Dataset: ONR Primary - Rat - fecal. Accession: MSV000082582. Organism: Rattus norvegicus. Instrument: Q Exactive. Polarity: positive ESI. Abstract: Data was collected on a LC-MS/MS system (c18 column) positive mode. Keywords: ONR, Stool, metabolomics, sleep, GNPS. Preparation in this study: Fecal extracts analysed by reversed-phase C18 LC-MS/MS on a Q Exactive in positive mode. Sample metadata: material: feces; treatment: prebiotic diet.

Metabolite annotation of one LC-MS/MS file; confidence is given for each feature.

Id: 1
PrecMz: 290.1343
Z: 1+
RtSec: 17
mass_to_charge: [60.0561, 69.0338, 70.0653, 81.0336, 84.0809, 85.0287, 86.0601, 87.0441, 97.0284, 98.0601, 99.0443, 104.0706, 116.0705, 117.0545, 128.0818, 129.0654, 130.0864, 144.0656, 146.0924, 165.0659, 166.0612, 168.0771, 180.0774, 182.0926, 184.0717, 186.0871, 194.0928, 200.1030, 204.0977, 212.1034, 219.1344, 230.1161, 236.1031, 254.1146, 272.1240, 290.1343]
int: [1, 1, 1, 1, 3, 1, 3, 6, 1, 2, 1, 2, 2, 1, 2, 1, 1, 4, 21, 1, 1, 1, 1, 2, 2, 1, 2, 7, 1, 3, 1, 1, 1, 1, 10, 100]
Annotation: Best ion formula, uncertain: C11H20N3O6+.
Assigned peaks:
- 69.0338: C4H5O+
- 70.0653: C4H8N+
- 84.0809: C5H10N+
- 85.0287: C4H5O2+
- 86.0601: C4H8NO+
- 87.0441: C4H7O2+
- 97.0284: C5H5O2+ (C6H15N3O4 lost)
- 98.0601: C5H8NO+ (C6H12N2O5 lost)
- 99.0443: C5H7O2+ (C6H13N3O4 lost)
- 104.0706: C4H10NO2+ (C7H10N2O4 lost)
- 116.0705: C5H10NO2+ (C6H10N2O4 lost)
- 117.0545: C5H9O3+ (C6H11N3O3 lost)
- 128.0818: C5H10N3O+ (C6H10O5 lost)
- 130.0864: C6H12NO2+ (C5H8N2O4 lost)
- 144.0656: C6H10NO3+ (C5H10N2O3 lost)
- 146.0924: C5H12N3O2+ (C6H8O4 lost)
- 165.0659: C8H9N2O2+ (C3H11NO4 lost)
- 168.0771: C7H10N3O2+ (C4H10O4 lost)
- 180.0774: C8H10N3O2+ (C3H10O4 lost)
- 182.0926: C8H12N3O2+ (C3H8O4 lost)
- 184.0717: C7H10N3O3+ (C4H10O3 lost)
- 186.0871: C7H12N3O3+ (C4H8O3 lost)
- 194.0928: C9H12N3O2+ (C2H8O4 lost)
- 200.1030: C8H14N3O3+ (C3H6O3 lost)
- 204.0977: C7H14N3O4+ (C4H6O2 lost)
- 212.1034: C9H14N3O3+ (C2H6O3 lost)
- 254.1146: C11H16N3O4+ (2 H2O lost)
- 272.1240: C11H18N3O5+ (H2O lost)
- 290.1343: C11H20N3O6+ precursor

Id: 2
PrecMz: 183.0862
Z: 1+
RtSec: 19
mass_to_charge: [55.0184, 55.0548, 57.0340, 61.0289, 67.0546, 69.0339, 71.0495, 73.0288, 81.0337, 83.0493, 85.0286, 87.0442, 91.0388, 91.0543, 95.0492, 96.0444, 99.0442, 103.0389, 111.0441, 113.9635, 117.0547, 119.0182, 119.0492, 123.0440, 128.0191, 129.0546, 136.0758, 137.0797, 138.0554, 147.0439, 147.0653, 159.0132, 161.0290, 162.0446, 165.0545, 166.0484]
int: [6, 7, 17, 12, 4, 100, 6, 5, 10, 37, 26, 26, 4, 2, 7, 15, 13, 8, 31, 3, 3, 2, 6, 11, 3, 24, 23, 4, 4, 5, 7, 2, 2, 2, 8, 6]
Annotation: [M+H]+ of C6H14O6. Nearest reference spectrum Mannitol, OCC(O)C(O)C(O)C(O)CO; the fit is partial, so an isomer is as likely.
Assigned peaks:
- 55.0184: C3H3O+ (C3H12O5 lost)
- 55.0548: C4H7+ (C2H8O6 lost)
- 57.0340: C3H5O+ (C3H10O5 lost)
- 61.0289: C2H5O2+ (C4H10O4 lost)
- 67.0546: C5H7+ (CH8O6 lost)
- 69.0339: C4H5O+ (C2H10O5 lost)
- 71.0495: C4H7O+ (C2H8O5 lost)
- 73.0288: C3H5O2+ (C3H10O4 lost)
- 81.0337: C5H5O+ (CH10O5 lost)
- 83.0493: C5H7O+ (CH8O5 lost)
- 85.0286: C4H5O2+ (C2H10O4 lost)
- 87.0442: C4H7O2+ (C2H8O4 lost)
- 91.0388: C3H7O3+ (C3H8O3 lost)
- 99.0442: C5H7O2+ (CH8O4 lost)
- 103.0389: C4H7O3+ (C2H8O3 lost)
- 111.0441: C6H7O2+ (H8O4 lost)
- 117.0547: C5H9O3+ (CH6O3 lost)
- 129.0546: C6H9O3+ (3 H2O lost)
- 147.0653: C6H11O4+ (2 H2O lost)

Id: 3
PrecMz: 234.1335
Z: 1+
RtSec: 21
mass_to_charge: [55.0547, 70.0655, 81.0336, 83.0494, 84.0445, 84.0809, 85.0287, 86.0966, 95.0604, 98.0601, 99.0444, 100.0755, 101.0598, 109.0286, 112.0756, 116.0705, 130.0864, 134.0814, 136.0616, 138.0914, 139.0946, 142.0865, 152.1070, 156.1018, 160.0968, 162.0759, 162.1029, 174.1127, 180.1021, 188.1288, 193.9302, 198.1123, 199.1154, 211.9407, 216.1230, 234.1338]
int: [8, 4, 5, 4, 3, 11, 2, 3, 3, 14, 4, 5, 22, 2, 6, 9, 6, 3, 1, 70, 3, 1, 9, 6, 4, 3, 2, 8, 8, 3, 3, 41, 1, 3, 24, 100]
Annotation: Composition C10H20NO5+; not identified further.
Assigned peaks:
- 55.0547: C4H7+ (C6H13NO5 lost)
- 70.0655: C4H8N+ (C6H12O5 lost)
- 81.0336: C5H5O+ (C5H15NO4 lost)
- 83.0494: C5H7O+ (C5H13NO4 lost)
- 84.0445: C4H6NO+ (C6H14O4 lost)
- 84.0809: C5H10N+ (C5H10O5 lost)
- 86.0966: C5H12N+ (C5H8O5 lost)
- 98.0601: C5H8NO+ (C5H12O4 lost)
- 99.0444: C5H7O2+ (C5H13NO3 lost)
- 100.0755: C5H10NO+ (C5H10O4 lost)
- 101.0598: C5H9O2+ (C5H11NO3 lost)
- 112.0756: C6H10NO+ (C4H10O4 lost)
- 116.0705: C5H10NO2+ (C5H10O3 lost)
- 130.0864: C6H12NO2+ (C4H8O3 lost)
- 134.0814: C5H12NO3+ (C5H8O2 lost)
- 138.0914: C8H12NO+ (C2H8O4 lost)
- 152.1070: C9H14NO+ (CH6O4 lost)
- 156.1018: C8H14NO2+ (C2H6O3 lost)
- 160.0968: C7H14NO3+ (C3H6O2 lost)
- 162.0759: C6H12NO4+ (C4H8O lost)
- 174.1127: C8H16NO3+ (C2H4O2 lost)
- 180.1021: C10H14NO2+ (3 H2O lost)
- 198.1123: C10H16NO3+ (2 H2O lost)
- 216.1230: C10H18NO4+ (H2O lost)
- 234.1338: C10H20NO5+ precursor

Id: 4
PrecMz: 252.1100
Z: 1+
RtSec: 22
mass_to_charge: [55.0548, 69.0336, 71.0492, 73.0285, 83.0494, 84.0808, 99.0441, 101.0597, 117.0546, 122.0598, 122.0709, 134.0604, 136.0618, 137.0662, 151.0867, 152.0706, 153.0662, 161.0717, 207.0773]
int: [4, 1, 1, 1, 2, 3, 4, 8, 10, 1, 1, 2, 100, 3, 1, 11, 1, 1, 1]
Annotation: [M+H]+ of Deoxyadenosine (C10H13N5O3); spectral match. c12ncn(C3CC(O)C(CO)O3)c1ncnc2N The spectrum does not separate it from cordycepin (Nc1ncnc2c1ncn2C1OC(CO)CC1O). Class: Nucleosides, nucleotides, and analogues > Purine nucleosides.
Assigned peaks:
- 69.0336: C4H5O+ (C6H9N5O2 lost)
- 71.0492: C4H7O+ (C6H7N5O2 lost)
- 73.0285: C3H5O2+ (C7H9N5O lost)
- 99.0441: C5H7O2+ (C5H7N5O lost)
- 117.0546: C5H9O3+ (C5H5N5 lost)
- 136.0618: C5H6N5+ (C5H8O3 lost)

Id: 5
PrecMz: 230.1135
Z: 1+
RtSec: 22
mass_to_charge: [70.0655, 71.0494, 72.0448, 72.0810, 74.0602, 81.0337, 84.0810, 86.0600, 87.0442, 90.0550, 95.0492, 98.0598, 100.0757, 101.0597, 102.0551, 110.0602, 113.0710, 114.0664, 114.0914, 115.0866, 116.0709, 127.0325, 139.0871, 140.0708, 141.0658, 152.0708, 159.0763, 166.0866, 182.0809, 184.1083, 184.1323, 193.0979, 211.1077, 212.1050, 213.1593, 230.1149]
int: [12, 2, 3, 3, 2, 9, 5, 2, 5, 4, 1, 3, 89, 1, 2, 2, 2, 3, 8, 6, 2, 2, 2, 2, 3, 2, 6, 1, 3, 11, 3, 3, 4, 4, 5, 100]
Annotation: Composition C9H16N3O4+; not identified further.
Assigned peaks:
- 70.0655: C4H8N+ (C5H8N2O4 lost)
- 81.0337: C5H5O+ (C4H11N3O3 lost)
- 84.0810: C5H10N+ (C4H6N2O4 lost)
- 87.0442: C4H7O2+ (C5H9N3O2 lost)
- 90.0550: C3H8NO2+ (C6H8N2O2 lost)
- 100.0757: C5H10NO+ (C4H6N2O3 lost)
- 114.0914: C6H12NO+ (C3H4N2O3 lost)
- 115.0866: C5H11N2O+ (C4H5NO3 lost)
- 159.0763: C6H11N2O3+ (C3H5NO lost)
- 184.1083: C8H14N3O2+ (CH2O2 lost)
- 230.1149: C9H16N3O4+ precursor

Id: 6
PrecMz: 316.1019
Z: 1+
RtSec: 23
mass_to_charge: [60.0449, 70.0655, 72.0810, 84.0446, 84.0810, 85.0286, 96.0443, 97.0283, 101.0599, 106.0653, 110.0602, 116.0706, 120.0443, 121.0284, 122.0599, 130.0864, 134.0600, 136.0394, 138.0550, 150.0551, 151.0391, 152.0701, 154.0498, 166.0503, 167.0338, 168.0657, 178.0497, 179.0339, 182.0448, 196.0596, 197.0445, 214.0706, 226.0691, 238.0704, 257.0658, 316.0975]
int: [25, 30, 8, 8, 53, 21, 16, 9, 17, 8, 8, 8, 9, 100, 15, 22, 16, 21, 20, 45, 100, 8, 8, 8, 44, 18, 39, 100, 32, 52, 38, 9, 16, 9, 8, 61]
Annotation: Level 3: related to the [M+H-2H2O]+ ion of N-acetylneuraminate, CC(=O)NC1C(O)CC(O)(C(=O)O)OC1C(O)C(O)CO, with +C2H2O (+42.0106 Da). Ion formula C13H18NO8+. Treat the relationship as a lead only.
Assigned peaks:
- 60.0449: C2H6NO+
- 84.0446: C4H6NO+
- 85.0286: C4H5O2+
- 96.0443: C5H6NO+
- 97.0283: C5H5O2+
- 106.0653: C7H8N+
- 110.0602: C6H8NO+
- 120.0443: C7H6NO+ (C6H12O7 lost)
- 121.0284: C7H5O2+ (C6H13NO6 lost)
- 122.0599: C7H8NO+ (C6H10O7 lost)
- 136.0394: C7H6NO2+ (C6H12O6 lost)
- 138.0550: C7H8NO2+ (C6H10O6 lost)
- 150.0551: C8H8NO2+ (C5H10O6 lost)
- 151.0391: C8H7O3+ (C5H11NO5 lost)
- 152.0701: C8H10NO2+ (C5H8O6 lost)
- 154.0498: C7H8NO3+ (C6H10O5 lost)
- 166.0503: C8H8NO3+ (C5H10O5 lost)
- 167.0338: C8H7O4+ (C5H11NO4 lost)
- 168.0657: C8H10NO3+ (C5H8O5 lost)
- 178.0497: C9H8NO3+ (C4H10O5 lost)
- 179.0339: C9H7O4+ (C4H11NO4 lost)
- 182.0448: C8H8NO4+ (C5H10O4 lost)
- 196.0596: C9H10NO4+ (C4H8O4 lost)
- 197.0445: C9H9O5+ (C4H9NO3 lost)
- 214.0706: C9H12NO5+ (C4H6O3 lost)
- 238.0704: C11H12NO5+ (C2H6O3 lost)
- 257.0658: C11H13O7+ (C2H5NO lost)

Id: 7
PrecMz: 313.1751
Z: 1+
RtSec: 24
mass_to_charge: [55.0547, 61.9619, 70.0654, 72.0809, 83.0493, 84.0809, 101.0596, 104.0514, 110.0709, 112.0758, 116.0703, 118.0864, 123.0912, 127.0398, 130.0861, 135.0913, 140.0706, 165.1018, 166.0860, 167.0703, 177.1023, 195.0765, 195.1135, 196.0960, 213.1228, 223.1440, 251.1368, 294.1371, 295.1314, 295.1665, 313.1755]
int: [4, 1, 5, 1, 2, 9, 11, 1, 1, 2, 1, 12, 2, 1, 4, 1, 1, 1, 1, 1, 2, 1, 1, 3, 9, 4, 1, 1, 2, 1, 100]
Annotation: Best ion formula, uncertain: C15H25N2O5+.
Assigned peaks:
- 55.0547: C4H7+
- 70.0654: C4H8N+
- 72.0809: C4H10N+
- 83.0493: C5H7O+
- 84.0809: C5H10N+
- 101.0596: C5H9O2+
- 112.0758: C6H10NO+
- 116.0703: C5H10NO2+ (C10H15NO3 lost)
- 118.0864: C5H12NO2+ (C10H13NO3 lost)
- 123.0912: C7H11N2+ (C8H14O5 lost)
- 127.0398: C6H7O3+ (C9H18N2O2 lost)
- 130.0861: C6H12NO2+ (C9H13NO3 lost)
- 135.0913: C8H11N2+ (C7H14O5 lost)
- 140.0706: C7H10NO2+ (C8H15NO3 lost)
- 165.1018: C9H13N2O+ (C6H12O4 lost)
- 166.0860: C9H12NO2+ (C6H13NO3 lost)
- 167.0703: C9H11O3+ (C6H14N2O2 lost)
- 177.1023: C10H13N2O+ (C5H12O4 lost)
- 195.0765: C9H11N2O3+ (C6H14O2 lost)
- 195.1135: C10H15N2O2+ (C5H10O3 lost)
- 196.0960: C10H14NO3+ (C5H11NO2 lost)
- 213.1228: C10H17N2O3+ (C5H8O2 lost)
- 223.1440: C12H19N2O2+ (C3H6O3 lost)
- 295.1665: C15H23N2O4+ (H2O lost)
- 313.1755: C15H25N2O5+ precursor

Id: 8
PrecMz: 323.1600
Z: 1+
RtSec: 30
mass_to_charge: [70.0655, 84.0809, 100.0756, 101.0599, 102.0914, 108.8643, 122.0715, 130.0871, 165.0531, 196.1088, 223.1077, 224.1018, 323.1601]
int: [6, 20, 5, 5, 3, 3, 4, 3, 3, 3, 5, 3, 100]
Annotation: Composition C16H23N2O5+; not identified further.
Assigned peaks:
- 70.0655: C4H8N+
- 84.0809: C5H10N+
- 100.0756: C5H10NO+
- 101.0599: C5H9O2+
- 102.0914: C5H12NO+
- 130.0871: C6H12NO2+ (C10H11NO3 lost)
- 196.1088: C11H16O3+•
- 223.1077: C11H15N2O3+ (C5H8O2 lost)
- 323.1601: C16H23N2O5+ precursor
Ranked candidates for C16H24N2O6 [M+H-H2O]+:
- Miridesap, O=C(O)C1CCCN1C(=O)CCCCC(=O)N1CCCC1C(=O)O, p=30%
- not listed, p=70%

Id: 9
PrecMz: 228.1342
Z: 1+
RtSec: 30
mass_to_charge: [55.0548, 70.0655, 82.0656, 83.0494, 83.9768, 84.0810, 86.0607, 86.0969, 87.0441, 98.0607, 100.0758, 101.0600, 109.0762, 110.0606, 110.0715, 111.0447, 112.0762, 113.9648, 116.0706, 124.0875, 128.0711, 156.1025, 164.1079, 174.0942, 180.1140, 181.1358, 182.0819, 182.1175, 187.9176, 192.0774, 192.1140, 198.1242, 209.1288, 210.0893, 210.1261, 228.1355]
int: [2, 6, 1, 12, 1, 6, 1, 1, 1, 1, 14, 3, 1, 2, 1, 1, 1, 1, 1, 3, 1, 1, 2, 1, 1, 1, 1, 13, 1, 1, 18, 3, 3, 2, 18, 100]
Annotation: Composition C10H18N3O3+; not identified further. Another ion of the same compound would help confirm this.
Assigned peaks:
- 55.0548: C4H7+ (C6H11N3O3 lost)
- 70.0655: C4H8N+ (C6H10N2O3 lost)
- 82.0656: C5H8N+ (C5H10N2O3 lost)
- 83.0494: C5H7O+ (C5H11N3O2 lost)
- 84.0810: C5H10N+ (C5H8N2O3 lost)
- 86.0607: C4H8NO+ (C6H10N2O2 lost)
- 86.0969: C5H12N+ (C5H6N2O3 lost)
- 87.0441: C4H7O2+ (C6H11N3O lost)
- 100.0758: C5H10NO+ (C5H8N2O2 lost)
- 101.0600: C5H9O2+ (C5H9N3O lost)
- 110.0606: C6H8NO+ (C4H10N2O2 lost)
- 111.0447: C6H7O2+ (C4H11N3O lost)
- 112.0762: C6H10NO+ (C4H8N2O2 lost)
- 116.0706: C5H10NO2+ (C5H8N2O lost)
- 124.0875: C6H10N3+ (C4H8O3 lost)
- 128.0711: C6H10NO2+ (C4H8N2O lost)
- 156.1025: C8H14NO2+ (C2H4N2O lost)
- 180.1140: C9H14N3O+ (CH4O2 lost)
- 182.0819: C9H12NO3+ (CH6N2 lost)
- 192.1140: C10H14N3O+ (2 H2O lost)
- 198.1242: C9H16N3O2+ (CH2O lost)
- 228.1355: C10H18N3O3+ precursor

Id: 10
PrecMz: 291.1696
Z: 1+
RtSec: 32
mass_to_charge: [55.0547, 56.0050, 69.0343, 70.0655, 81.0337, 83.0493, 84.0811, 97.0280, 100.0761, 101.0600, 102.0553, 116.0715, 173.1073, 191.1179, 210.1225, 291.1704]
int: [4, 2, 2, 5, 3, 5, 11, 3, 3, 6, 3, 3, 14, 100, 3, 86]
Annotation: Best ion formula, uncertain: C16H23N2O3+. Another ion of the same compound would help confirm this.
Assigned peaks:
- 70.0655: C4H8N+
- 83.0493: C5H7O+
- 84.0811: C5H10N+
- 101.0600: C5H9O2+ (C11H14N2O lost)
- 173.1073: C11H13N2+ (C5H10O3 lost)
- 191.1179: C11H15N2O+ (C5H8O2 lost)
- 291.1704: C16H23N2O3+ precursor

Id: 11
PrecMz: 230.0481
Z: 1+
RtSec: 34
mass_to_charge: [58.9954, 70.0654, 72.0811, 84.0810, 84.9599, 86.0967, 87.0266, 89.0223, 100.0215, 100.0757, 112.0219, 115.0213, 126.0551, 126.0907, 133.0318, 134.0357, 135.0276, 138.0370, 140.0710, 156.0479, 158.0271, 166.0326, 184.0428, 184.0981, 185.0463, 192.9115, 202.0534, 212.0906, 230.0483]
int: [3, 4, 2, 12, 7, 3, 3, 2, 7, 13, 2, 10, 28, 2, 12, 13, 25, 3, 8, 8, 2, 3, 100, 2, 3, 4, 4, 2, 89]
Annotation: Best ion formula, uncertain: C9H12NO4S+.
Assigned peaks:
- 84.0810: C5H10N+ (C4H2O4S lost)
- 100.0215: C4H6NS+ (C5H6O4 lost)
- 100.0757: C5H10NO+ (C4H2O3S lost)
- 115.0213: C5H7OS+ (C4H5NO3 lost)
- 126.0551: C6H8NO2+ (C3H4O2S lost)
- 133.0318: C5H9O2S+ (C4H3NO2 lost)
- 134.0357: C8H6O2+•
- 140.0710: C7H10NO2+ (C2H2O2S lost)
- 156.0479: C7H10NOS+ (C2H2O3 lost)
- 184.0428: C8H10NO2S+ (CH2O2 lost)
- 230.0483: C9H12NO4S+ precursor

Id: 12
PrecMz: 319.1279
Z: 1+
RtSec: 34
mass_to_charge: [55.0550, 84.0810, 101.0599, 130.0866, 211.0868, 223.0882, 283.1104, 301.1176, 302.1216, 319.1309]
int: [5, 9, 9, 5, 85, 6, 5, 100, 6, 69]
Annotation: Likely formula C16H18N2O5 ([M+H]+, ion C16H19N2O5+).
Assigned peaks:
- 55.0550: C4H7+
- 84.0810: C5H10N+
- 101.0599: C5H9O2+
- 130.0866: C6H12NO2+ (C10H7NO3 lost)
- 211.0868: C13H11N2O+ (C3H8O4 lost)
- 301.1176: C16H17N2O4+ (H2O lost)
- 319.1309: C16H19N2O5+ precursor
Ranked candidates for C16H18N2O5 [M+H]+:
- 1-(9H-pyrido[3,4-b]indol-1-yl)pentane-1,2,3,4,5-pentol, OCC(O)C(O)C(O)C(O)c1nccc2c1[nH]c1ccccc12 (in silico), p=11%
- OCc1cc2c([nH]c3ccccc32)c(C(O)C(O)C(O)CO)n1, p=6%
- 1-(1H-perimidin-2-yl)pentane-1,2,3,4,5-pentol, OCC(O)C(O)C(O)C(O)C1=Nc2cccc3cccc(c23)N1, p=4%
- not listed, p=79%

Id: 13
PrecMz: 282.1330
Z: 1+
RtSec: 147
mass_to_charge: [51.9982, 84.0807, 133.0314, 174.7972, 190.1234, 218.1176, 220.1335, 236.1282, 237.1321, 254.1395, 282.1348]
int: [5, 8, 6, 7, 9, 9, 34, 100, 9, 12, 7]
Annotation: Best ion formula, uncertain: C14H20NO5+.
Assigned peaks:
- 84.0807: C5H10N+ (C9H10O5 lost)
- 190.1234: C12H16NO+ (C2H4O4 lost)
- 218.1176: C13H16NO2+ (CH2O2 + H2O lost)
- 220.1335: C13H18NO2+ (CH2O3 lost)
- 236.1282: C13H18NO3+ (CH2O2 lost)
- 254.1395: C13H20NO4+ (CO lost)
- 282.1348: C14H20NO5+ precursor

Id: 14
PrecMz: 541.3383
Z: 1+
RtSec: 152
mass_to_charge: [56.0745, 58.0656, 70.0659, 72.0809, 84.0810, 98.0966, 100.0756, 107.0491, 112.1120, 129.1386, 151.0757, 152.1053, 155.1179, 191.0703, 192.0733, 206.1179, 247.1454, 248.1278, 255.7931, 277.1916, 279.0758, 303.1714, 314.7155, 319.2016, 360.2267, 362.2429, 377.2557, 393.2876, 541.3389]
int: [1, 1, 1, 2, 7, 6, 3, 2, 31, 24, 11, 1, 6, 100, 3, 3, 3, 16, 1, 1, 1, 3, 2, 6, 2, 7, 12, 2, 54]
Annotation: Likely formula C30H44N4O5 ([M+H]+, ion C30H45N4O5+).
Assigned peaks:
- 84.0810: C5H10N+
- 98.0966: C6H12N+
- 112.1120: C7H14N+
- 129.1386: C7H17N2+
- 151.0757: C9H11O2+
- 155.1179: C8H15N2O+
- 191.0703: C11H11O3+
- 248.1278: C14H18NO3+
- 319.2016: C18H27N2O3+
- 362.2429: C20H32N3O3+ (C10H13NO2 lost)
- 377.2557: C20H33N4O3+ (C10H12O2 lost)
- 541.3389: C30H45N4O5+ precursor

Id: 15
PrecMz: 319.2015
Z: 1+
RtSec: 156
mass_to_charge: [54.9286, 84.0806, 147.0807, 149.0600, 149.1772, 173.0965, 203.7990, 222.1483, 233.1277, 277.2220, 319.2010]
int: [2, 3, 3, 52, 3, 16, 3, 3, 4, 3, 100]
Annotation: Composition C18H27N2O3+; not identified further.
Assigned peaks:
- 84.0806: C5H10N+
- 147.0807: C10H11O+ (C8H16N2O2 lost)
- 149.0600: C9H9O2+ (C9H18N2O lost)
- 173.0965: C12H13O+ (C6H14N2O2 lost)
- 222.1483: C13H20NO2+ (C5H7NO lost)
- 233.1277: C13H17N2O2+ (C5H10O lost)
- 319.2010: C18H27N2O3+ precursor

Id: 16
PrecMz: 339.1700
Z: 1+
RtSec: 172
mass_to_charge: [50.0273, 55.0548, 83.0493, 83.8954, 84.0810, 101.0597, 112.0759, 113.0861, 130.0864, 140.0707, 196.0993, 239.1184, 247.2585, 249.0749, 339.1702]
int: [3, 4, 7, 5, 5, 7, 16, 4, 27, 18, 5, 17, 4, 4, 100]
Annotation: Best ion formula, uncertain: C20H23N2O3+.
Assigned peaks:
- 55.0548: C4H7+
- 83.0493: C5H7O+
- 84.0810: C5H10N+
- 101.0597: C5H9O2+
- 112.0759: C6H10NO+
- 130.0864: C6H12NO2+
- 140.0707: C7H10NO2+ (C13H13NO lost)
- 196.0993: C13H12N2+•
- 239.1184: C15H15N2O+ (C5H8O2 lost)
- 339.1702: C20H23N2O3+ precursor

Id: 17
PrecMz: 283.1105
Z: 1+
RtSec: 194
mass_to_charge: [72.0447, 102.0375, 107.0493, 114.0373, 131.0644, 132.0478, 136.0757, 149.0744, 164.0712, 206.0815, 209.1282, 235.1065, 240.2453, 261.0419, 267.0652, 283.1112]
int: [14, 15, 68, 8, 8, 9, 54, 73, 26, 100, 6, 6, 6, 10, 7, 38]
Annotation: Likely formula C13H18N2O3S ([M+H]+, ion C13H19N2O3S+).
Assigned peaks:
- 72.0447: C3H6NO+
- 102.0375: C4H8NS+ (C9H11NO3 lost)
- 107.0493: C7H7O+ (C6H12N2O2S lost)
- 114.0373: C5H8NS+ (C8H11NO3 lost)
- 131.0644: C5H11N2S+ (C8H8O3 lost)
- 132.0478: C5H10NOS+ (C8H9NO2 lost)
- 136.0757: C8H10NO+ (C5H9NO2S lost)
- 149.0744: C5H13N2OS+ (C8H6O2 lost)
- 164.0712: C9H10NO2+ (C4H9NOS lost)
- 206.0815: C11H12NO3+ (C2H7NS lost)
- 209.1282: C11H17N2O2+ (C2H2OS lost)
- 283.1112: C13H19N2O3S+ precursor
Ranked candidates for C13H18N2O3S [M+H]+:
- O=C(CCN=C(O)Cc1ccc(O)cc1)NCCS (in silico), p=12%
- not listed, p=88%

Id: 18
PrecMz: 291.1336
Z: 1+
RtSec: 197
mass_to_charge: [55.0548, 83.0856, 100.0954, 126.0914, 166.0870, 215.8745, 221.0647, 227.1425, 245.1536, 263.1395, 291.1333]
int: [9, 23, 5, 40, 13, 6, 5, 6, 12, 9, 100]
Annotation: Composition C15H19N2O4+; not identified further.
Assigned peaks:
- 55.0548: C4H7+
- 83.0856: C6H11+
- 126.0914: C7H12NO+ (C8H7NO3 lost)
- 166.0870: C9H12NO2+ (C6H7NO2 lost)
- 263.1395: C14H19N2O3+ (CO lost)
- 291.1333: C15H19N2O4+ precursor
